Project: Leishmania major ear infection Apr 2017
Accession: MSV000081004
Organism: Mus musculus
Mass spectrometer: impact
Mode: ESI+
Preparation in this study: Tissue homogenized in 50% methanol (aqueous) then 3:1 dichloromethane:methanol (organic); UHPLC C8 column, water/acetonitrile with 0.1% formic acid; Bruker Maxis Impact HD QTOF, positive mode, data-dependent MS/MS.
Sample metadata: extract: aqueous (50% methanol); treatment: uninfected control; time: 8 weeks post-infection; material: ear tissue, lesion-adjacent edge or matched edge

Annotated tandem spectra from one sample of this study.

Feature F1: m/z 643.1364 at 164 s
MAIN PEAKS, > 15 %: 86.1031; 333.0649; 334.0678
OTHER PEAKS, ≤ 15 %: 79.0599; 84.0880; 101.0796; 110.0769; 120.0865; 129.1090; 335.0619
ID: The ion is C24H28N8NaO8S2+. Class: Benzene and substituted derivatives. Another ion of the same compound would help confirm this. (p = 0.95)

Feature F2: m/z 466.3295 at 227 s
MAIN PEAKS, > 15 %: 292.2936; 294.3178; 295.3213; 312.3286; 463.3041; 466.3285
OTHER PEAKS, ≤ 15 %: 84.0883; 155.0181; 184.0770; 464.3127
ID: The ion is C23H49NO6P+. Class: Glycerophospholipids. (p = 0.96).
Peak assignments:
- m/z 466.3285 C23H49NO6P+ (precursor)
- m/z 312.3286 C20H42NO+
- m/z 294.3178 C20H40N+

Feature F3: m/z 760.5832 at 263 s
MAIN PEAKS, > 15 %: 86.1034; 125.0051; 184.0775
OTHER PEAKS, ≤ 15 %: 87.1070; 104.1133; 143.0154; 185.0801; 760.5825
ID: Ion C42H83NO8P+, likely [M+H]+ of C42H82NO8P; structure open. (p = 0.95).
Peak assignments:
- m/z 760.5825 C42H83NO8P+ (precursor)
- m/z 184.0775 C12H10NO+

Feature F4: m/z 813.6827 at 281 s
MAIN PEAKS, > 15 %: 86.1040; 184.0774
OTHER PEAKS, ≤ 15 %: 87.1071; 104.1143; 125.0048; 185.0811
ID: Lipid SM 42:2;O2 (C47H93N2O6P, [M+H]+); chains and positions are not fixed. (p = 0.94).
Peak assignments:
- m/z 184.0774 C12H10NO+

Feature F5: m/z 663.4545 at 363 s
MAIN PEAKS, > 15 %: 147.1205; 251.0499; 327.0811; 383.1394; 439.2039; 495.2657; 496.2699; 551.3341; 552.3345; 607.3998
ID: Formula C42H63O4P, ion [M+H]+. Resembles Tris(2,4-di-tert-butylphenyl)phosphate (CC(C)(C)c1ccc(OP(=O)(Oc2ccc(C(C)(C)C)cc2C(C)(C)C)Oc2ccc(C(C)(C)C)cc2C(C)(C)C)c(C(C)(C)C)c1) but not peak for peak; possibly an isomer.
Peak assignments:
- m/z 551.3341 C34H48O4P+
- m/z 495.2657 C30H40O4P+
- m/z 439.2039 C26H32O4P+
- m/z 383.1394 C22H24O4P+
